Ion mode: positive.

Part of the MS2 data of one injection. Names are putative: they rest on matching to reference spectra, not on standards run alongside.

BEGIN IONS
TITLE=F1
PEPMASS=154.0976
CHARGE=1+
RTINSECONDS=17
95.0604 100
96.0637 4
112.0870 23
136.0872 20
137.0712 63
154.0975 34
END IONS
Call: C7H11N3O, seen as [M+H]+; assigned to N-Acetylhistamine, CC(=O)NCCc1c[nH]cn1. Confidence 0.92.
Peaks:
  154.0975 C7H12N3O+ (precursor)
  137.0712 C7H9N2O+ (NH3 lost)
  136.0872 C7H10N3+ (H2O lost)
  112.0870 C5H10N3+ (C2H2O lost)
  95.0604 C5H7N2+ (piece *CCc1c[nH]cn1)
Possible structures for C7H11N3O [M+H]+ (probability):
  N-Acetylhistamine, CC(=O)NCCc1c[nH]cn1 (0.92)
  not listed (0.08)

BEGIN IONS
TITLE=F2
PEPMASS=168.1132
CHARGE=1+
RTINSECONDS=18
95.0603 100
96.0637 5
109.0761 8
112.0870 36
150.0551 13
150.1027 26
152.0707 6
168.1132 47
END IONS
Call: C8H13N3O, [M+H]+, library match (level 2). SMILES CCC(=O)NCCc1c[nH]cn1.
Peaks:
  168.1132 C8H14N3O+ (precursor)
  150.1027 C8H12N3+ (H2O lost)
  112.0870 C5H10N3+ (piece *NCCc1c[nH]cn1)
  109.0761 C6H9N2+ (C2H5NO lost)
  95.0603 C5H7N2+ (piece *CCc1c[nH]cn1)

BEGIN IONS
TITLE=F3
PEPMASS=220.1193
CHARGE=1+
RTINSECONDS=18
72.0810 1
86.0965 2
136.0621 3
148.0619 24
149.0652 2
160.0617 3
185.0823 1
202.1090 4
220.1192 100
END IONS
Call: C10H13N5O, seen as [M+H]+; assigned to Zeatin, CC(=CCNc1nc[nH]c2ncnc1-2)CO. Class: Imidazopyrimidines. Confidence 0.91.
Peaks:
  220.1192 C10H14N5O+ (precursor)
  202.1090 C10H12N5+ (H2O lost)
  185.0823 C10H9N4+ (H2O + NH3 lost)
  160.0617 C7H6N5+ (C3H8O lost)
  148.0619 C6H6N5+ (piece *CNc1nc[nH]c2ncnc1-2)
  136.0621 C5H6N5+ protonated adenine
  72.0810 C4H10N+ (C6H4N4O lost)
Possible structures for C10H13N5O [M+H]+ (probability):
  Zeatin, CC(=CCNc1nc[nH]c2ncnc1-2)CO (0.91)
  not listed (0.09)

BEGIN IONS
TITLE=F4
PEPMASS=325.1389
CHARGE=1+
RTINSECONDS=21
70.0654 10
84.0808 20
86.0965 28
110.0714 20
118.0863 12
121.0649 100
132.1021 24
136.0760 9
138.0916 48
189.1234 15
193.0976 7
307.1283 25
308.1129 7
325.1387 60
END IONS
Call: Tentative composition C15H21N2O6+. Confidence 0.80.
Peaks:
  325.1387 C15H21N2O6+ (precursor)
  308.1129 C15H18NO6+ (NH3 lost)
  307.1283 C15H19N2O5+ (H2O lost)
  193.0976 C10H13N2O2+ (C5H8O4 lost)
  189.1234 C8H17N2O3+ (C7H4O3 lost)
  138.0916 C8H12NO+ (C7H9NO5 lost)
  136.0760 C8H10NO+ (C7H11NO5 lost)
  132.1021 C6H14NO2+ (C9H7NO4 lost)
  121.0649 C8H9O+
  118.0863 C5H12NO2+
  86.0965 C5H12N+
  84.0808 C5H10N+
  70.0654 C4H8N+

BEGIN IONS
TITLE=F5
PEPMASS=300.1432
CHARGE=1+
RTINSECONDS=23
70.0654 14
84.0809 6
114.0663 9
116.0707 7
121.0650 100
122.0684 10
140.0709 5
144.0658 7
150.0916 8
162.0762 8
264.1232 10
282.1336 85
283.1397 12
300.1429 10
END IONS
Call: Likely formula C14H21NO6 ([M+H]+, ion C14H22NO6+). Confidence 0.95.
Peaks:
  300.1429 C14H22NO6+ (precursor)
  282.1336 C14H20NO5+ (H2O lost)
  264.1232 C14H18NO4+ (2 H2O lost)
  162.0762 C6H12NO4+ (C8H10O2 lost)
  150.0916 C9H12NO+ (C5H10O5 lost)
  144.0658 C6H10NO3+ (C8H12O3 lost)
  140.0709 C7H10NO2+ (C7H12O4 lost)
  121.0650 C8H9O+ (C6H13NO5 lost)
  116.0707 C5H10NO2+ (C9H12O4 lost)
  84.0809 C5H10N+
  70.0654 C4H8N+
Possible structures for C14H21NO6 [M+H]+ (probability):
  Oc1ccc(CCNCC2(O)OCC(O)C(O)C2O)cc1 (in silico) (0.06)
  OCC1OC(O)(CNCCc2ccc(O)cc2)C(O)C1O (in silico) (0.05)
  not listed (0.89)

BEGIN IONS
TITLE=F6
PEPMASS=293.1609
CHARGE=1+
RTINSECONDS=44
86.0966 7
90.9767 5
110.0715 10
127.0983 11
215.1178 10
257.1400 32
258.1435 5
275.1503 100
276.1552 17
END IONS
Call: Tentative composition C14H21N4O3+. Another ion of the same compound would help confirm this. Confidence 0.51.
Peaks:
  275.1503 C14H19N4O2+ (H2O lost)
  257.1400 C14H17N4O+ (2 H2O lost)
  215.1178 C13H15N2O+ (CH6N2O2 lost)
  127.0983 C5H11N4+ (C9H10O3 lost)
  110.0715 C5H8N3+ (C9H13NO3 lost)
  86.0966 C5H12N+

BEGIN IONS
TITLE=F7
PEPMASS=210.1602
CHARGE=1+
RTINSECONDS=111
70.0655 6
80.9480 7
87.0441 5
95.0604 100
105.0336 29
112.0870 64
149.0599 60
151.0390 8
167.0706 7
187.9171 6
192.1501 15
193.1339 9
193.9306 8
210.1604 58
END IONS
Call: Likely formula C11H19N3O ([M+H]+, ion C11H20N3O+). Class: Fatty Acyls. Confidence 0.97.
Peaks:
  210.1604 C11H20N3O+ (precursor)
  193.1339 C11H17N2O+ (NH3 lost)
  192.1501 C11H18N3+ (H2O lost)
  112.0870 C5H10N3+ (C6H10O lost)
  105.0336 C7H5O+ (C4H15N3 lost)
  95.0604 C5H7N2+ (C6H13NO lost)
  70.0655 C4H8N+ (C7H12N2O lost)

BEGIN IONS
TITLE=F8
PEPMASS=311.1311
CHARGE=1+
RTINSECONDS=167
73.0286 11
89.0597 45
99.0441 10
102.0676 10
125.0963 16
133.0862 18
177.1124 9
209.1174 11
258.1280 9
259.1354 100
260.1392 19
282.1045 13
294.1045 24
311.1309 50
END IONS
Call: [M+H]+ of C19H19ClN2: Desloratadine, Clc1ccc2c(c1)CCc1cccnc1C2=C1CCNCC1, or an isomer much like it. Confidence 0.94.
Peaks:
  311.1309 C19H20ClN2+ (precursor)
  294.1045 C19H17ClN+ (NH3 lost)
  282.1045 C18H17ClN+ (CH3N lost)
  259.1354 C19H17N+•
Possible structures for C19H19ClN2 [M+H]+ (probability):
  Desloratadine, Clc1ccc2c(c1)CCc1cccnc1C2=C1CCNCC1 (0.44)
  Clc1ccc2c(n1)C(=C1CCNCC1)c1ccccc1CC2 (0.10)
  Clc1ccc2c(c1)CC(=C1CCNCC1)c1ncccc1C2 (0.06)
  Clc1ccnc2c1CCc1ccccc1C2=C1CCNCC1 (0.04)
  Clc1ccc2c(c1)CCc1ccncc1C2=C1CCNCC1 (0.04)
  not listed (0.32)

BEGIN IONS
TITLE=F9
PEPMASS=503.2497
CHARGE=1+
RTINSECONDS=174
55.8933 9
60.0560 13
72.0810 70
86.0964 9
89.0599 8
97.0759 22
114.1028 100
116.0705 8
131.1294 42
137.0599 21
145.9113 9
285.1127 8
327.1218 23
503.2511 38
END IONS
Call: Likely formula C25H34N4O7 ([M+H]+, ion C25H35N4O7+). Confidence 0.92.
Peaks:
  503.2511 C25H35N4O7+ (precursor)
  285.1127 C17H17O4+
  137.0599 C8H9O2+
  131.1294 C5H15N4+
  116.0705 C5H10NO2+
  114.1028 C5H12N3+
  97.0759 C5H9N2+
  86.0964 C5H12N+
  72.0810 C4H10N+

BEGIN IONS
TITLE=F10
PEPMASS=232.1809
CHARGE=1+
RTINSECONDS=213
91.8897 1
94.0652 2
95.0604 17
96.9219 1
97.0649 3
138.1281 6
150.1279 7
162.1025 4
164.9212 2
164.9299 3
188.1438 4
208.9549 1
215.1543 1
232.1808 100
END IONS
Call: The ion is C14H22N3+. Confidence 0.91.
Peaks:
  232.1808 C14H22N3+ (precursor)
  215.1543 C14H19N2+ (NH3 lost)
  188.1438 C13H18N+ (CH4N2 lost)
  162.1025 C9H12N3+ (C5H10 lost)
  150.1279 C10H16N+ (C4H6N2 lost)
  138.1281 C9H16N+ (C5H6N2 lost)
  95.0604 C5H7N2+ (C9H15N lost)
  94.0652 C6H8N+ (C8H14N2 lost)

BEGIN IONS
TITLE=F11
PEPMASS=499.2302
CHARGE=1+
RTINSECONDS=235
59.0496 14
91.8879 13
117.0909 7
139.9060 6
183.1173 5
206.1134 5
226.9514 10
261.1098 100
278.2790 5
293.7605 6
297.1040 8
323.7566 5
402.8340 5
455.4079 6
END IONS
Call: Likely formula C13H18O4 ([2M+Na]+, ion C26H36NaO8+). Another ion of the same compound would help confirm this. Confidence 0.91.
Peaks:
  261.1098 C13H18NaO4+
  183.1173 C14H15+
  117.0909 C6H13O2+
  59.0496 C3H7O+
